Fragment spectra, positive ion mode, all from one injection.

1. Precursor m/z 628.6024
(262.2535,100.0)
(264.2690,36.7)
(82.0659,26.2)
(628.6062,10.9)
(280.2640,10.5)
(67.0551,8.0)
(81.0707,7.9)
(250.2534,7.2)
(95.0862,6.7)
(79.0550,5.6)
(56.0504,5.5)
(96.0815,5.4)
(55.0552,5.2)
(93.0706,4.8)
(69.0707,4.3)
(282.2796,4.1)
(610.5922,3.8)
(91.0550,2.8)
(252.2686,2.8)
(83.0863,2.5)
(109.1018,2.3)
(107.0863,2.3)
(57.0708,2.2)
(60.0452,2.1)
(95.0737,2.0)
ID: Ion formula C42H78NO2+; adduct and structure open. Observed at 287 s.
Assigned peaks: 55.0552 C4H7+; 56.0504 C3H6N+; 67.0551 C5H7+; 69.0707 C5H9+; 79.0550 C6H7+; 81.0707 C6H9+; 82.0659 C5H8N+; 93.0706 C7H9+; 95.0862 C7H11+; 96.0815 C6H10N+; 250.2534 C17H32N+; 262.2535 C18H32N+; 264.2690 C18H34N+; 280.2640 C18H34NO+; 282.2796 C18H36NO+; 628.6062 precursor

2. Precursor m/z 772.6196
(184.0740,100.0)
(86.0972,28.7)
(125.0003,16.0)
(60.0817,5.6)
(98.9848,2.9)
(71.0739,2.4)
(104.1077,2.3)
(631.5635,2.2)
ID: [M+H]+ of PC O-36:2, C44H86NO7P (rule-based lipid annotation). Observed at 288 s.
Assigned peaks: 60.0817 C3H10N+; 86.0972 C5H12N+; 125.0003 C2H6O4P+; 184.0740 C5H15NO4P+

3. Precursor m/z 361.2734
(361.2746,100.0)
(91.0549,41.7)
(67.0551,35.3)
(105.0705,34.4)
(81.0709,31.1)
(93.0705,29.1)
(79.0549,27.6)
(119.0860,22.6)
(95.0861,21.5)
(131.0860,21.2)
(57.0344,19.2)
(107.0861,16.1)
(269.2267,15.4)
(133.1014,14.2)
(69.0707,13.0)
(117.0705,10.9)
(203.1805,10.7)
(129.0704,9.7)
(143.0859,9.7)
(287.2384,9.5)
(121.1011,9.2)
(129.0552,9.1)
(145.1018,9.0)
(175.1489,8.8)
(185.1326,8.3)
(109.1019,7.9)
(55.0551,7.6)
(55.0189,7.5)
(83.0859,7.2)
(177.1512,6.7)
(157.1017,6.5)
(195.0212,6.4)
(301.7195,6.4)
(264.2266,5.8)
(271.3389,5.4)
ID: Ion formula C23H37O3+; adduct and structure open. Observed at 289 s.
Assigned peaks: 55.0189 C3H3O+; 55.0551 C4H7+; 57.0344 C3H5O+; 67.0551 C5H7+; 69.0707 C5H9+; 79.0549 C6H7+; 81.0709 C6H9+; 83.0859 C6H11+; 91.0549 C7H7+; 93.0705 C7H9+; 95.0861 C7H11+; 105.0705 C8H9+; 107.0861 C8H11+; 109.1019 C8H13+; 117.0705 C9H9+; 119.0860 C9H11+; 121.1011 C9H13+; 129.0552 C6H9O3+; 129.0704 C10H9+; 131.0860 C10H11+; 133.1014 C10H13+; 143.0859 C11H11+; 145.1018 C11H13+; 157.1017 C12H13+; 175.1489 C13H19+; 203.1805 C15H23+; 287.2384 C20H31O+ (C3H6O2 lost); 361.2746 precursor

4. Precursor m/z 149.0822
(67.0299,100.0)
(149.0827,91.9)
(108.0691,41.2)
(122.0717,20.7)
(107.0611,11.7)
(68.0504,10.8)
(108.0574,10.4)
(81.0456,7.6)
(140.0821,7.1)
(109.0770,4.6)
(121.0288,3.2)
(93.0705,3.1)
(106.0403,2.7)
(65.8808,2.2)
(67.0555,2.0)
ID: Ion formula C7H9N4+; adduct and structure open. Observed at 290 s.
Assigned peaks: 67.0299 C3H3N2+ (C4H6N2 lost); 68.0504 C4H6N+ (C3H3N3 lost); 81.0456 C4H5N2+ (C3H4N2 lost); 107.0611 C6H7N2+ (CH2N2 lost); 108.0691 C6H8N2+•; 109.0770 C6H9N2+ (CN2 lost); 122.0717 C6H8N3+ (HCN lost); 149.0827 precursor

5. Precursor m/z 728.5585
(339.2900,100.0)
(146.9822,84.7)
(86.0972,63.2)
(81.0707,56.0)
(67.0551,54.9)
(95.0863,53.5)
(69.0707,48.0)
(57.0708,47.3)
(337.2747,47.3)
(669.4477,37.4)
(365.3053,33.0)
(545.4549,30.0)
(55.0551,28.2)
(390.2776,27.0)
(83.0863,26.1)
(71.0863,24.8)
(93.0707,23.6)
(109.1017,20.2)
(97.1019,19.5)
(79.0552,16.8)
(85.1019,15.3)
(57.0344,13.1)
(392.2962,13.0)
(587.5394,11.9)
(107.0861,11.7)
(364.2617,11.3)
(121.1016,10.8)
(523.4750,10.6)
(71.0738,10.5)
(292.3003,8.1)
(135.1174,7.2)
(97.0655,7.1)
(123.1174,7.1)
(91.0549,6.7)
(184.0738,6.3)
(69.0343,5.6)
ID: Ion formula C41H79NO7P+; adduct and structure open. Likely class: Glycerophospholipids. Observed at 292 s.
Assigned peaks: 55.0551 C4H7+; 57.0344 C3H5O+; 57.0708 C4H9+; 67.0551 C5H7+; 69.0343 C4H5O+; 69.0707 C5H9+; 71.0863 C5H11+; 79.0552 C6H7+; 81.0707 C6H9+; 83.0863 C6H11+; 85.1019 C6H13+; 86.0972 C5H12N+; 91.0549 C7H7+; 93.0707 C7H9+; 95.0863 C7H11+; 97.0655 C6H9O+; 97.1019 C7H13+; 107.0861 C8H11+; 109.1017 C8H13+; 121.1016 C9H13+; 123.1174 C9H15+; 135.1174 C10H15+; 184.0738 C5H15NO4P+; 337.2747 C21H37O3+; 339.2900 C21H39O3+; 364.2617 C18H39NO4P+; 390.2776 C20H41NO4P+; 523.4750 C33H63O4+

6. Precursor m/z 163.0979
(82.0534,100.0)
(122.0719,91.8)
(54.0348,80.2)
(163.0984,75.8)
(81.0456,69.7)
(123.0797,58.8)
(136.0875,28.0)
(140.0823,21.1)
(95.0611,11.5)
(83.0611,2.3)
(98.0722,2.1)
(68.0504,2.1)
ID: Ion formula C8H11N4+; adduct and structure open. Observed at 292 s.
Assigned peaks: 54.0348 C3H4N+; 81.0456 C4H5N2+ (C4H6N2 lost); 95.0611 C5H7N2+ (C3H4N2 lost); 122.0719 C6H8N3+ (C2H3N lost); 123.0797 C6H9N3+•; 136.0875 C7H10N3+ (HCN lost); 163.0984 precursor

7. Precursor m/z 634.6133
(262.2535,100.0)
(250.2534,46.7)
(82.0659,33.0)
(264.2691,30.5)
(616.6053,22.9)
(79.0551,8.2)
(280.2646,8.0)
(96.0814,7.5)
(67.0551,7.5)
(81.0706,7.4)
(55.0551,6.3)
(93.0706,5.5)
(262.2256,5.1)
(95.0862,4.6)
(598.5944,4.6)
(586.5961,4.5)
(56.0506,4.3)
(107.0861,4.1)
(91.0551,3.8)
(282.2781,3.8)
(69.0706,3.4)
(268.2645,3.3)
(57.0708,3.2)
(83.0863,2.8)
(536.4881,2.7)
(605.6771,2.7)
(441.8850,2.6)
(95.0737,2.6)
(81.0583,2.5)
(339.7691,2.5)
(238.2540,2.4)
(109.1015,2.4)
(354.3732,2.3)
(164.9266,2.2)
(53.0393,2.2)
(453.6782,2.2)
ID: Ion C41H80NO3+, likely [M+H]+ of C41H79NO3; structure open. Likely class: Fatty Acyls. Observed at 296 s.
Assigned peaks: 55.0551 C4H7+; 56.0506 C3H6N+; 67.0551 C5H7+; 79.0551 C6H7+; 81.0706 C6H9+; 82.0659 C5H8N+; 93.0706 C7H9+; 95.0862 C7H11+; 96.0814 C6H10N+; 107.0861 C8H11+; 250.2534 C17H32N+; 262.2535 C18H32N+; 264.2691 C18H34N+; 280.2646 C18H34NO+; 586.5961 C40H76NO+ (CH4O2 lost); 598.5944 C41H76NO+ (2 H2O lost); 616.6053 C41H78NO2+ (H2O lost)

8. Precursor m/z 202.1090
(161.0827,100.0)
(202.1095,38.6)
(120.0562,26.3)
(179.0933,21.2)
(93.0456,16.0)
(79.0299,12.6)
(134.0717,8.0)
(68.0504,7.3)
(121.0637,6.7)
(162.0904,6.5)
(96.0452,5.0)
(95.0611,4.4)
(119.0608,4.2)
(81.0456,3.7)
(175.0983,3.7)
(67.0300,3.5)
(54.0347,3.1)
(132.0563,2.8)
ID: Ion formula C10H12N5+; adduct and structure open. Observed at 297 s.
Assigned peaks: 68.0504 C4H6N+; 79.0299 C4H3N2+; 93.0456 C5H5N2+; 95.0611 C5H7N2+; 119.0608 C7H7N2+ (C3H5N3 lost); 120.0562 C6H6N3+ (C4H6N2 lost); 134.0717 C7H8N3+ (C3H4N2 lost); 161.0827 C8H9N4+ (C2H3N lost); 202.1095 precursor

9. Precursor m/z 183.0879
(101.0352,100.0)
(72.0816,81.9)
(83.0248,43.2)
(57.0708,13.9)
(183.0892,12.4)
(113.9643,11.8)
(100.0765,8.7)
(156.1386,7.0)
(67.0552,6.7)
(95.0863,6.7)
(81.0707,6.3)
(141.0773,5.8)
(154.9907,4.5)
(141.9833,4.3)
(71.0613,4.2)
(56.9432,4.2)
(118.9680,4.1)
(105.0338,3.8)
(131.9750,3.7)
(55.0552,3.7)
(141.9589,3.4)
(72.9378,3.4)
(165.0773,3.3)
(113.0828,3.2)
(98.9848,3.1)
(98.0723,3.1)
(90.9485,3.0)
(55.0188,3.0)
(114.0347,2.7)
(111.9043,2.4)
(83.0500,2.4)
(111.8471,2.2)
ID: Level 4: C7H10N4O2 | [M+H]+. Observed at 298 s.
Assigned peaks: 57.0708 C4H9+; 67.0552 C5H7+; 71.0613 C3H7N2+; 72.0816 C4H10N+; 83.0248 C3H3N2O+; 100.0765 C5H10NO+ (C2HN3O lost); 101.0352 C3H5N2O2+ (C4H6N2 lost); 141.0773 C5H9N4O+ (C2H2O lost); 183.0892 precursor

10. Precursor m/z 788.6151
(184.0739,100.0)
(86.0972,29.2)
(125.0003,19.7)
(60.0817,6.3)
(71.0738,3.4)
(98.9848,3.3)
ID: PC 36:1, C44H86NO8P, [M+H]+; phosphatidylcholine by its class-specific fragments. Observed at 299 s.
Assigned peaks: 60.0817 C3H10N+; 86.0972 C5H12N+; 125.0003 C2H6O4P+; 184.0739 C5H15NO4P+

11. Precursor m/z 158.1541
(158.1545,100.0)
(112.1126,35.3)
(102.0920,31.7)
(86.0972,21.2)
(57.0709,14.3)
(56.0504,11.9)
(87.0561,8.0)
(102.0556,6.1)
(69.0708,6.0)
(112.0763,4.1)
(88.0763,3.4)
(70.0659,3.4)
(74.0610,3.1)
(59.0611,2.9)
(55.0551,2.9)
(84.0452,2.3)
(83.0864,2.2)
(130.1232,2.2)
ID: Ion C9H20NO+, likely [M+H]+ of C9H19NO; structure open. Observed at 299 s.
Assigned peaks: 55.0551 C4H7+; 56.0504 C3H6N+; 57.0709 C4H9+; 69.0708 C5H9+ (C4H11NO lost); 70.0659 C4H8N+ (C5H12O lost); 74.0610 C3H8NO+ (C6H12 lost); 83.0864 C6H11+ (C3H9NO lost); 86.0972 C5H12N+ (C4H8O lost); 88.0763 C4H10NO+ (C5H10 lost); 102.0920 C5H12NO+ (C4H8 lost); 112.1126 C7H14N+ (C2H6O lost); 130.1232 C7H16NO+ (C2H4 lost); 158.1545 precursor

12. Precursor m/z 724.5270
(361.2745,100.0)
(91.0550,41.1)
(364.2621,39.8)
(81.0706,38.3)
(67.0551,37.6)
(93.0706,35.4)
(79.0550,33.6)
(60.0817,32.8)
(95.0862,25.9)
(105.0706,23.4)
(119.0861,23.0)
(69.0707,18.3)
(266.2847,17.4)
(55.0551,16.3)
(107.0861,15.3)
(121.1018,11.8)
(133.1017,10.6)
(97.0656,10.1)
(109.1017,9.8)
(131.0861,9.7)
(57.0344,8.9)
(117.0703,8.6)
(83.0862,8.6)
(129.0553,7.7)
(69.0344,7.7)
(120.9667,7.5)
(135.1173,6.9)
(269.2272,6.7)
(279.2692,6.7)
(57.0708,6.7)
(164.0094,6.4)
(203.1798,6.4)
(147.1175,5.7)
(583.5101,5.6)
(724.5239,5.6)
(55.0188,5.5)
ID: [M+H]+ of PE O-36:5, C41H74NO7P. Observed at 302 s.
Assigned peaks: 55.0188 C3H3O+; 55.0551 C4H7+; 57.0344 C3H5O+; 57.0708 C4H9+; 60.0817 C3H10N+; 67.0551 C5H7+; 69.0344 C4H5O+; 69.0707 C5H9+; 79.0550 C6H7+; 81.0706 C6H9+; 83.0862 C6H11+; 91.0550 C7H7+; 93.0706 C7H9+; 95.0862 C7H11+; 97.0656 C6H9O+; 105.0706 C8H9+; 107.0861 C8H11+; 109.1017 C8H13+; 117.0703 C9H9+; 119.0861 C9H11+; 121.1018 C9H13+; 129.0553 C6H9O3+; 131.0861 C10H11+; 133.1017 C10H13+; 135.1173 C10H15+; 147.1175 C11H15+; 203.1798 C15H23+; 266.2847 C18H36N+; 269.2272 C20H29+; 279.2692 C19H35O+; 361.2745 C23H37O3+; 364.2621 C18H39NO4P+; 583.5101 C39H67O3+; 724.5239 precursor

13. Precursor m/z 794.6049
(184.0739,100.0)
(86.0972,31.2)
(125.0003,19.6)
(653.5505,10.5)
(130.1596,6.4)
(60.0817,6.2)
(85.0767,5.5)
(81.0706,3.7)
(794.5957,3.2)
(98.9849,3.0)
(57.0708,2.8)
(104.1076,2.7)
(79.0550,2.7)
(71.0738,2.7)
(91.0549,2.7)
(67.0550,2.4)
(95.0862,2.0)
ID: [M+H]+ of PC O-38:5, C46H84NO7P (rule-based lipid annotation). Observed at 304 s.
Assigned peaks: 60.0817 C3H10N+; 86.0972 C5H12N+; 125.0003 C2H6O4P+; 130.1596 C8H20N+; 184.0739 C5H15NO4P+; 653.5505 C36H78O7P+

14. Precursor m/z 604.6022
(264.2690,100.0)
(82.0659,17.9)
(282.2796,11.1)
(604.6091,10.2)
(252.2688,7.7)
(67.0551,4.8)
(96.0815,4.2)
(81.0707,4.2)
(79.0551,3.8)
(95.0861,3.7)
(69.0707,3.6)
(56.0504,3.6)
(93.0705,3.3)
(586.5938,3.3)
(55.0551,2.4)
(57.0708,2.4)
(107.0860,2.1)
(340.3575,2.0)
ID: [M+H-H2O]+ of Cer 18:1;O2/22:0, C40H79NO3 (rule-based lipid annotation). Observed at 306 s.
Assigned peaks: 67.0551 C5H7+; 81.0707 C6H9+; 82.0659 C5H8N+; 96.0815 C6H10N+; 264.2690 C18H34N+; 282.2796 C18H36NO+; 604.6091 precursor

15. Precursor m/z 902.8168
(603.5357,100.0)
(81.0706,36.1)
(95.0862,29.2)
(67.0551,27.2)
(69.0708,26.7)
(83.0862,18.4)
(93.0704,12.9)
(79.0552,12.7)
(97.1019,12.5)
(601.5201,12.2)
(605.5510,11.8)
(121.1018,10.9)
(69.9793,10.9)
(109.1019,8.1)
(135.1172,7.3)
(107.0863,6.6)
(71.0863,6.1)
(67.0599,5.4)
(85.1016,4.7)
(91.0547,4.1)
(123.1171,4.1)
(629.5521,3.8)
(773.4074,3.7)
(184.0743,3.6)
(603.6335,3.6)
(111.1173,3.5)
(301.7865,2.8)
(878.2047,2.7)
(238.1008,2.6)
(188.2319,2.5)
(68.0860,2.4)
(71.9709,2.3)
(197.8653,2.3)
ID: [M+NH4]+ of TG 54:3, C57H104O6 (rule-based lipid annotation). Observed at 306 s.
Assigned peaks: 67.0551 C5H7+; 69.0708 C5H9+; 71.0863 C5H11+; 79.0552 C6H7+; 81.0706 C6H9+; 83.0862 C6H11+; 85.1016 C6H13+; 91.0547 C7H7+; 93.0704 C7H9+; 95.0862 C7H11+; 97.1019 C7H13+; 107.0863 C8H11+; 109.1019 C8H13+; 121.1018 C9H13+; 123.1171 C9H15+; 135.1172 C10H15+; 601.5201 C39H69O4+; 603.5357 C39H71O4+

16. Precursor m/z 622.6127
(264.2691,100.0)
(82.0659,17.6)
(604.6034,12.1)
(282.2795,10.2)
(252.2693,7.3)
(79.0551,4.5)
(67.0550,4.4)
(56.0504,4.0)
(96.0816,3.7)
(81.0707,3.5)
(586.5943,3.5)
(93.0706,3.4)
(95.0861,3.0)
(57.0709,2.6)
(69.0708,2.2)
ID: Cer 18:1;O2/22:0, C40H79NO3, [M+H]+; ceramide by its class-specific fragments. Observed at 307 s.
Assigned peaks: 67.0550 C5H7+; 79.0551 C6H7+; 82.0659 C5H8N+; 252.2693 C17H34N+; 264.2691 C18H34N+

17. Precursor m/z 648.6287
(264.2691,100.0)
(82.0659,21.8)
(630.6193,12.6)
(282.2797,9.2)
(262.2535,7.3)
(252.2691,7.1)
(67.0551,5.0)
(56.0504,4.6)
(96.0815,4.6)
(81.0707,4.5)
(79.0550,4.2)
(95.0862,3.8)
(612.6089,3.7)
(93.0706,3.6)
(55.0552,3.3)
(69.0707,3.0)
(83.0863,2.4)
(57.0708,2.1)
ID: Cer 18:1;O2/24:1, C42H81NO3, [M+H]+; ceramide by its class-specific fragments. Observed at 308 s.
Assigned peaks: 56.0504 C3H6N+; 67.0551 C5H7+; 79.0550 C6H7+; 81.0707 C6H9+; 82.0659 C5H8N+; 96.0815 C6H10N+; 252.2691 C17H34N+; 262.2535 C18H32N+; 264.2691 C18H34N+; 282.2797 C18H36NO+; 630.6193 C42H80NO2+ (H2O lost)

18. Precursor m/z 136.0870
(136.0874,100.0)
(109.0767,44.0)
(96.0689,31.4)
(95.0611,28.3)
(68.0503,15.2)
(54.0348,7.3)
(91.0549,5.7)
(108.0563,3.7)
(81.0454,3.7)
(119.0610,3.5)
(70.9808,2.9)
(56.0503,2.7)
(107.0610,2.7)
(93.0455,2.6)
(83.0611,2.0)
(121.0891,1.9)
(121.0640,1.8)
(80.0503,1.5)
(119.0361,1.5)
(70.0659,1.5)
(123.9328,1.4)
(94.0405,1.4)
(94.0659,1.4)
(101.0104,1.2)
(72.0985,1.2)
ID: Ion formula C7H10N3+; adduct and structure open. Observed at 309 s.
Assigned peaks: 54.0348 C3H4N+ (C4H6N2 lost); 56.0503 C3H6N+ (C4H4N2 lost); 68.0503 C4H6N+ (C3H4N2 lost); 81.0454 C4H5N2+ (C3H5N lost); 83.0611 C4H7N2+ (C3H3N lost); 93.0455 C5H5N2+ (C2H5N lost); 95.0611 C5H7N2+ (C2H3N lost); 107.0610 C6H7N2+ (CH3N lost); 108.0563 C5H6N3+ (C2H4 lost); 109.0767 C6H9N2+ (HCN lost); 119.0610 C7H7N2+ (NH3 lost); 136.0874 precursor

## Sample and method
Species: Mus musculus
MS platform: Q Exactive Plus
Sample metadata: latitude and longitude as deposited: 35.19 N, 97.44 W; health: healthy; extract: methanol-water then dichloromethane-methanol; method: C8 reverse phase, positive polarity, ddMS2, Q Exactive Plus; treatment: uninfected control; material: lung tissue
Study: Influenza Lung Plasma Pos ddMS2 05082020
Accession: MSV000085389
